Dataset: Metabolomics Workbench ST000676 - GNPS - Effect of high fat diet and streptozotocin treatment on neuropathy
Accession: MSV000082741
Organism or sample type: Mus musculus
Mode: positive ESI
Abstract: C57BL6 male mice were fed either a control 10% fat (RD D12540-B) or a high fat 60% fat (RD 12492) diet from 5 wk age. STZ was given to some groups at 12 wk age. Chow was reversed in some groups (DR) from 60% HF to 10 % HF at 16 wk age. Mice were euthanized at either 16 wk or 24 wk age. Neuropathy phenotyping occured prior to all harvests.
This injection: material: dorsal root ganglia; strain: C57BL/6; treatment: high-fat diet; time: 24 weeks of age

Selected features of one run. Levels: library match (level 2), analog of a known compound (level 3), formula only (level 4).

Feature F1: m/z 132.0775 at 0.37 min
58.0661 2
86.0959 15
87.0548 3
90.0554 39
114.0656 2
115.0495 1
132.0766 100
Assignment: [M+H]+ of C4H9N3O2: Creatine, CN(CC(=O)O)C(=N)N. Class: Carboxylic acids and derivatives.
Possible structures for C4H9N3O2 [M+H]+ (probability): Creatine, CN(CC(=O)O)C(=N)N: 0.94; none of these: 0.06
Peak assignments: 58.0661: C3H8N+ (loss of CH2N2O2); 87.0548: C3H7N2O+ (loss of CH3NO); 90.0554: C3H8NO2+ (loss of CH2N2); 114.0656: C4H8N3O+ (loss of H2O); 132.0766: C4H10N3O2+ precursor

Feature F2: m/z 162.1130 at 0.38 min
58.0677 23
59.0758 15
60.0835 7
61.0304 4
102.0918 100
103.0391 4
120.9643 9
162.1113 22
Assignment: The ion is C7H16NO3+.
Peak assignments: 102.0918: C5H12NO+ (loss of C2H4O2); 103.0391: C4H7O3+ (loss of C3H9N); 162.1113: C7H16NO3+ precursor

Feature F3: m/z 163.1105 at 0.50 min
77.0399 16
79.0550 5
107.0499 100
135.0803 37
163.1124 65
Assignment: The ion is C11H15O+.
Peak assignments: 79.0550: C6H7+ (loss of C5H8O); 107.0499: C7H7O+ (loss of C4H8); 135.0803: C9H11O+ (loss of C2H4); 163.1124: C11H15O+ precursor

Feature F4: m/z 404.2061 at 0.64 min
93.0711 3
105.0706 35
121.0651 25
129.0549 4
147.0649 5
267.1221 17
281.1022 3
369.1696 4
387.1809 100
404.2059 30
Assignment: C22H30NO6+; most likely C22H26O6 as [M+NH4]+. No structure assigned.
Possible structures for C22H26O6 [M+NH4]+ (probability): Cc1ccc(C2OC3COC(c4ccc(C)cc4)OC3C(C(O)CO)O2)cc1: 0.47; Cc1cccc(C2OC3COC(c4cccc(C)c4)OC3C(C(O)CO)O2)c1: 0.06; Cc1ccccc1C1OC2COC(c3ccccc3C)OC2C(C(O)CO)O1: 0.05; Cc1ccc(C2OCC(C3OC(c4ccc(C)cc4)OC3C(O)CO)O2)cc1: 0.04; none of these: 0.38
Peak assignments: 105.0706: C8H9+; 121.0651: C8H9O+; 147.0649: C6H11O4+; 267.1221: C14H19O5+; 369.1696: C22H25O5+ (loss of H2O + NH3); 387.1809: C22H27O6+ (loss of NH3); 404.2059: C22H30NO6+ precursor

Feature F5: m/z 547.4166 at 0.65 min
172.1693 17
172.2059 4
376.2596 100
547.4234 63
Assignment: Unassigned.

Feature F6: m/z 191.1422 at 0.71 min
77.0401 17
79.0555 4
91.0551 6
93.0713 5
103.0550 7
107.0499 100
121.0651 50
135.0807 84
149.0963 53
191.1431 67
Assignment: The ion is C13H19O+.
Peak assignments: 91.0551: C7H7+; 103.0550: C8H7+ (loss of C5H12O); 107.0499: C7H7O+ (loss of C6H12); 121.0651: C8H9O+ (loss of C5H10); 135.0807: C9H11O+ (loss of C4H8); 149.0963: C10H13O+ (loss of C3H6); 191.1431: C13H19O+ precursor

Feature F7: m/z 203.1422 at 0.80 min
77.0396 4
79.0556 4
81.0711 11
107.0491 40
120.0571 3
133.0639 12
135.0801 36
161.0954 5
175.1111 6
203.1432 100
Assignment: The ion is C14H19O+.
Peak assignments: 77.0396: C6H5+; 107.0491: C7H7O+ (loss of C7H12); 133.0639: C9H9O+ (loss of C5H10); 135.0801: C9H11O+ (loss of C5H8); 161.0954: C11H13O+ (loss of C3H6); 175.1111: C12H15O+ (loss of C2H4); 203.1432: C14H19O+ precursor

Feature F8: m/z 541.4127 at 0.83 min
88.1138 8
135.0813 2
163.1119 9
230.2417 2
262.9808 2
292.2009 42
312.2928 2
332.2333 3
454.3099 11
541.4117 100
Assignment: No annotation.

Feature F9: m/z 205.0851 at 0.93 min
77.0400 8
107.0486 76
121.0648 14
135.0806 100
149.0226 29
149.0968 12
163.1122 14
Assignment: The ion is C12H13O3+.
Possible structures for C12H14O4 [M+H-H2O]+ (probability): Monobutyl phthalate, CCCCOC(=O)c1ccccc1C(=O)O: 0.07; Diethyl phthalate, CCOC(=O)c1ccccc1C(=O)OCC: 0.05; none of these: 0.88
Peak assignments: 107.0486: C7H7O+ (loss of C5H6O2); 121.0648: C8H9O+ (loss of C4H4O2); 135.0806: C9H11O+ (loss of C3H2O2); 149.0226: C8H5O3+ (loss of C4H8); 149.0968: C10H13O+ (loss of C2O2)

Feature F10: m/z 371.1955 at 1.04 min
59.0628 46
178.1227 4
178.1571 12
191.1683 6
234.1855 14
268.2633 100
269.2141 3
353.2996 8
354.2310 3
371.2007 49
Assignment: Unknown.

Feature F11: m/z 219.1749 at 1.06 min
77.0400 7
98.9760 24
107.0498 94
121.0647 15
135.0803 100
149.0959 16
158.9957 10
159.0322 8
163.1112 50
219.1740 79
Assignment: The ion is C15H23O+.
Peak assignments: 107.0498: C7H7O+; 121.0647: C8H9O+ (loss of C7H14); 135.0803: C9H11O+ (loss of C6H12); 149.0959: C10H13O+ (loss of C5H10); 163.1112: C11H15O+ (loss of C4H8); 219.1740: C15H23O+ precursor

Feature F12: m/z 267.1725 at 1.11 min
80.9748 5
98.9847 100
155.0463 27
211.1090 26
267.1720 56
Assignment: [M+H]+ of C12H27O4P: Tributyl phosphate, CCCCOP(=O)(OCCCC)OCCCC. Class: Organic phosphoric acids and derivatives.
Possible structures for C12H27O4P [M+H]+ (probability): Tributyl phosphate, CCCCOP(=O)(OCCCC)OCCCC: 0.92; none of these: 0.08
Peak assignments: 98.9847: H4O4P+; 155.0463: C4H12O4P+; 211.1090: C8H20O4P+ from *OP(=O)(OCCCC)OCCCC; 267.1720: C12H28O4P+ precursor

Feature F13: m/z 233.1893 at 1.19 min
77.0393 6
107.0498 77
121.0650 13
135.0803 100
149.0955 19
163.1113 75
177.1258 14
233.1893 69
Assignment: The ion is C16H25O+.
Possible structures for C16H24O [M+H]+ (probability): 6-ethoxy-1,1,4,4-tetramethyl-2,3-dihydronaphthalene, CCOc1ccc2c(c1)C(C)(C)CCC2(C)C: 0.06; 3-ethyl-5,5,8,8-tetramethyl-6,7-dihydronaphthalen-2-ol, CCc1cc2c(cc1O)C(C)(C)CCC2(C)C: 0.05; none of these: 0.89
Peak assignments: 77.0393: C6H5+; 107.0498: C7H7O+; 121.0650: C8H9O+; 135.0803: C9H11O+ (loss of C7H14); 149.0955: C10H13O+ (loss of C6H12); 163.1113: C11H15O+ (loss of C5H10); 233.1893: C16H25O+ precursor

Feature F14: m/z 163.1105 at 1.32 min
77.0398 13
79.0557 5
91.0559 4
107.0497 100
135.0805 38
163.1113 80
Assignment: The ion is C11H15O+.
Peak assignments: 107.0497: C7H7O+ (loss of C4H8); 135.0805: C9H11O+ (loss of C2H4); 163.1113: C11H15O+ precursor

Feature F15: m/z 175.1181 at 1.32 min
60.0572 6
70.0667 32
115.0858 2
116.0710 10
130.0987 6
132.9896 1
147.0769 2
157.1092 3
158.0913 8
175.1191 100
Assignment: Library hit: Arginine; C6H14N4O2; [M+H]+; N=C(N)NCCCC(N)C(=O)O. Class: Organic acids and derivatives / Carboxylic acids and derivatives.
Peak assignments: 115.0858: C5H11N2O+ (loss of CH4N2O); 116.0710: C5H10NO2+ from *CCCC(N)C(=O)O; 157.1092: C6H13N4O+ (loss of H2O); 158.0913: C6H12N3O2+ (loss of NH3); 175.1191: C6H15N4O2+ precursor

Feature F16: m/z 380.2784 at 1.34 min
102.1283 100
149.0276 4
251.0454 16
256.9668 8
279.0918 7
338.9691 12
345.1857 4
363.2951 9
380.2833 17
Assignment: Unassigned.

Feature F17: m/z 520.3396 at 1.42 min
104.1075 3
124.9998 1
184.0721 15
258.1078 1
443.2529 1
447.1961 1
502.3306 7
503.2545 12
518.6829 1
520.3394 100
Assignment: Fragments are those of a lysophosphatidylcholine. Mass fits LPC 18:2, C26H50NO7P, as [M+H]+.
Peak assignments: 104.1075: C5H14NO+; 124.9998: C2H6O4P+; 184.0721: C5H15NO4P+; 443.2529: C23H40O6P+ (loss of C3H11NO); 502.3306: C26H49NO6P+ (loss of H2O); 520.3394: C26H51NO7P+ precursor

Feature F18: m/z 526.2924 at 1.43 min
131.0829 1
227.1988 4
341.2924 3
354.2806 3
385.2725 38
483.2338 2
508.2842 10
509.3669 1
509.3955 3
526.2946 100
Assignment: Lipid: LPE 22:6 (C27H44NO7P, [M+H]+).
Peak assignments: 354.2806: C24H36NO+; 385.2725: C25H37O3+; 508.2842: C27H43NO6P+ (loss of H2O); 526.2946: C27H45NO7P+ precursor

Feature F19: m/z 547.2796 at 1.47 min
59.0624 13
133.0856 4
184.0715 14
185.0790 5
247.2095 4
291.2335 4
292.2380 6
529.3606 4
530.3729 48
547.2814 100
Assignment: Not annotated.

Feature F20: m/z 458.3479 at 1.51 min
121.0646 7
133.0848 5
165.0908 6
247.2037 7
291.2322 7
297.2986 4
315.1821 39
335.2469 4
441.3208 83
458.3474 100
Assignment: C25H48NO6+; most likely C25H44O6 as [M+NH4]+. No structure assigned. Class: Benzene and substituted derivatives.
Possible structures for C25H44O6 [M+NH4]+ (probability): CCCCCCC(C)(C)c1ccc(OCCOCCOCCOCCOCCO)cc1: 0.50; CCCCCCCCCc1ccc(OCCOCCOCCOCCOCCO)cc1: 0.06; CCC(C)CCC(CC)c1ccc(OCCOCCOCCOCCOCCO)cc1: 0.04; CCCCCC(C)(CC)c1ccc(OCCOCCOCCOCCOCCO)cc1: 0.04; none of these: 0.36
Peak assignments: 121.0646: C8H9O+; 165.0908: C10H13O2+; 315.1821: C16H27O6+; 441.3208: C25H45O6+ (loss of NH3); 458.3474: C25H48NO6+ precursor

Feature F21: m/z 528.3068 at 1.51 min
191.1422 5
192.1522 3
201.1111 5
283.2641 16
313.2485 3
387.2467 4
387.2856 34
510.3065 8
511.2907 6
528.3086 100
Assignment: Lipid: LPE 22:5 (C27H46NO7P, [M+H]+).
Peak assignments: 191.1422: C13H19O+; 201.1111: C10H17O4+; 283.2641: C18H35O2+; 528.3086: C27H47NO7P+ precursor

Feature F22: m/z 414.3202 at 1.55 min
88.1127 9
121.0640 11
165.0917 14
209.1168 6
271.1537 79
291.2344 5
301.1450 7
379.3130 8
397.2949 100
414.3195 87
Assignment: C23H44NO5+; most likely C23H40O5 as [M+NH4]+. No structure assigned.
Possible structures for C23H40O5 [M+NH4]+ (probability): CCCCCCC(C)(C)c1ccc(OCCOCCOCCOCCO)cc1: 0.31; nonoxynol 4, CCCCCCCCCc1ccc(OCCOCCOCCOCCO)cc1: 0.18; CC(C)CCCCCCc1ccc(OCCOCCOCCOCCO)cc1: 0.05; CCCCCC(C)(CC)c1ccc(OCCOCCOCCOCCO)cc1: 0.03; none of these: 0.43
Peak assignments: 121.0640: C8H9O+; 165.0917: C10H13O2+; 209.1168: C12H17O3+; 271.1537: C14H23O5+; 397.2949: C23H41O5+ (loss of NH3); 414.3195: C23H44NO5+ precursor

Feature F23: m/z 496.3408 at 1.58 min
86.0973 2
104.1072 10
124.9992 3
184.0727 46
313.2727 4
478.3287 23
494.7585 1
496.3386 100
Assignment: Level 3: LPC 16:0 | C24H50NO7P | [M+H]+.
Peak assignments: 86.0973: C5H12N+; 104.1072: C5H14NO+; 124.9992: C2H6O4P+; 184.0727: C5H15NO4P+; 313.2727: C19H37O3+; 478.3287: C24H49NO6P+ (loss of H2O); 496.3386: C24H51NO7P+ precursor

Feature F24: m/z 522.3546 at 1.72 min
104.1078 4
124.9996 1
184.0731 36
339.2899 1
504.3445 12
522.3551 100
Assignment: lysophosphatidylcholine; LPC 18:1; C26H52NO7P; [M+H]+.
Peak assignments: 104.1078: C5H14NO+; 124.9996: C2H6O4P+; 184.0731: C5H15NO4P+; 504.3445: C26H51NO6P+ (loss of H2O); 522.3551: C26H53NO7P+ precursor

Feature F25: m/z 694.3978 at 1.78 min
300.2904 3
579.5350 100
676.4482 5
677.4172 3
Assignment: No confident match or formula.

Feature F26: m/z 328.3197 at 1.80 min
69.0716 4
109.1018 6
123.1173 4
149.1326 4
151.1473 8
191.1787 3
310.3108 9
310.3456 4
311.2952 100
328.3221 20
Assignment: The ion is C20H42NO2+.
Peak assignments: 109.1018: C8H13+; 123.1173: C9H15+; 151.1473: C11H19+; 310.3108: C20H40NO+ (loss of H2O); 311.2952: C20H39O2+ (loss of NH3); 328.3221: C20H42NO2+ precursor

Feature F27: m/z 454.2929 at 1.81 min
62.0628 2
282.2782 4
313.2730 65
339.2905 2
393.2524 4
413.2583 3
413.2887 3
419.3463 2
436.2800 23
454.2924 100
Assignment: Lipid: LPE 16:0 (C21H44NO7P, [M+H]+).
Peak assignments: 282.2782: C18H36NO+; 313.2730: C19H37O3+; 436.2800: C21H43NO6P+ (loss of H2O); 454.2924: C21H45NO7P+ precursor

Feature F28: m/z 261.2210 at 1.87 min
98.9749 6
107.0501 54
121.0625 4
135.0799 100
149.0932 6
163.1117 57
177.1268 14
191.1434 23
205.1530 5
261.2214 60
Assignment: The ion is C18H29O+.
Peak assignments: 107.0501: C7H7O+; 135.0799: C9H11O+; 163.1117: C11H15O+ (loss of C7H14); 177.1268: C12H17O+ (loss of C6H12); 191.1434: C13H19O+ (loss of C5H10); 261.2214: C18H29O+ precursor

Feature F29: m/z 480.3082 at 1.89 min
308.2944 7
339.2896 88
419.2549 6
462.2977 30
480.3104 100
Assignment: [M+H]+ of LPE 18:1, C23H46NO7P (rule-based lipid annotation).
Peak assignments: 308.2944: C20H38NO+; 339.2896: C21H39O3+; 419.2549: C21H40O6P+ (loss of C2H7NO); 462.2977: C23H45NO6P+ (loss of H2O); 480.3104: C23H47NO7P+ precursor

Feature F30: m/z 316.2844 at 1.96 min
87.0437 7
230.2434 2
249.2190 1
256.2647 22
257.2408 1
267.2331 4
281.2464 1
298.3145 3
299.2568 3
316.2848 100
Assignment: The ion is C18H38NO3+.
Possible structures for C18H37NO3 [M+H]+ (probability): 2-[dodecyl(2-hydroxyethyl)amino]ethyl acetate, CCCCCCCCCCCCN(CCO)CCOC(C)=O: 0.26; none of these: 0.74
Peak assignments: 87.0437: C4H7O2+; 256.2647: C16H34NO+ (loss of C2H4O2); 267.2331: C17H31O2+ (loss of CH7NO); 281.2464: C18H33O2+ (loss of H2O + NH3); 299.2568: C18H35O3+ (loss of NH3); 316.2848: C18H38NO3+ precursor

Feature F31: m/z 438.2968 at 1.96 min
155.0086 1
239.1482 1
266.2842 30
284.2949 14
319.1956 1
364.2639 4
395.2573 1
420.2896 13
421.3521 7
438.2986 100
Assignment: C21H44NO6P, [M+H]+: LPE O-16:1 or an isomer (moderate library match). The chain is known only by its carbons and double bonds. Belongs to ether lysophosphatidylethanolamine.
Peak assignments: 266.2842: C18H36N+; 284.2949: C18H38NO+; 420.2896: C21H43NO5P+ (loss of H2O); 438.2986: C21H45NO6P+ precursor

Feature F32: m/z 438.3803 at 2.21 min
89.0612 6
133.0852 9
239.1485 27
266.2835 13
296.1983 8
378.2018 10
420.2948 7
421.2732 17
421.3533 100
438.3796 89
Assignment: C23H52NO6+; most likely C23H48O6 as [M+NH4]+. No structure assigned. Class: Organooxygen compounds.
Possible structures for C23H48O6 [M+NH4]+ (probability): 2-[2-[2-[2-(2-tridecoxyethoxy)ethoxy]ethoxy]ethoxy]ethanol, CCCCCCCCCCCCCOCCOCCOCCOCCOCCO: 0.30; none of these: 0.70
Peak assignments: 239.1485: C10H23O6+; 421.3533: C23H49O6+ (loss of NH3); 438.3796: C23H52NO6+ precursor

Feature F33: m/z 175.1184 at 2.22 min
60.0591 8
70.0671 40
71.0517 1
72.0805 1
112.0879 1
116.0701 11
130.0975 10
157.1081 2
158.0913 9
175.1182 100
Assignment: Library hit: Arginine; C6H14N4O2; [M+H]+; N=C(N)NCCCC(N)C(=O)O. Compound class: Organic acids and derivatives / Carboxylic acids and derivatives.
Peak assignments: 72.0805: C4H10N+; 112.0879: C5H10N3+ (loss of CH5NO2); 116.0701: C5H10NO2+ from *CCCC(N)C(=O)O; 130.0975: C5H12N3O+ (loss of CH3NO); 157.1081: C6H13N4O+ (loss of H2O); 158.0913: C6H12N3O2+ (loss of NH3); 175.1182: C6H15N4O2+ precursor

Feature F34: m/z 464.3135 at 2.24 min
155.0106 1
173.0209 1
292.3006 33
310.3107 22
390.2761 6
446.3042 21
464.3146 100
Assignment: Lipid LPE O-18:2 (C23H46NO6P, [M+H]+); chains and positions are not fixed.
Peak assignments: 292.3006: C20H38N+; 310.3107: C20H40NO+; 390.2761: C20H41NO4P+ (loss of C3H6O2); 446.3042: C23H45NO5P+ (loss of H2O); 464.3146: C23H47NO6P+ precursor

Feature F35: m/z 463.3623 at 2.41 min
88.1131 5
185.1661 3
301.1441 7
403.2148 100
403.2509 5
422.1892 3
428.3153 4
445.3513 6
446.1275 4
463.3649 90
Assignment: No annotation.

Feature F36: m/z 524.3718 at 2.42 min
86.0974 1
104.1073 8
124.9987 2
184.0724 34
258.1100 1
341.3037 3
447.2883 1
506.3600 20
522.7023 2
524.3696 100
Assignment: Lipid: LPC 18:0 (C26H54NO7P, [M+H]+).
Peak assignments: 104.1073: C5H14NO+; 124.9987: C2H6O4P+; 184.0724: C5H15NO4P+; 341.3037: C21H41O3+; 506.3600: C26H53NO6P+ (loss of H2O); 524.3696: C26H55NO7P+ precursor

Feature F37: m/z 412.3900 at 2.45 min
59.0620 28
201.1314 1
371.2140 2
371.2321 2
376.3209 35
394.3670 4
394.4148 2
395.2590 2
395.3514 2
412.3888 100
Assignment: Not annotated.

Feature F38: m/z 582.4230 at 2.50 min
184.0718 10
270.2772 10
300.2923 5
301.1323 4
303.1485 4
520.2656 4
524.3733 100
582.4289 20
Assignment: Not annotated.
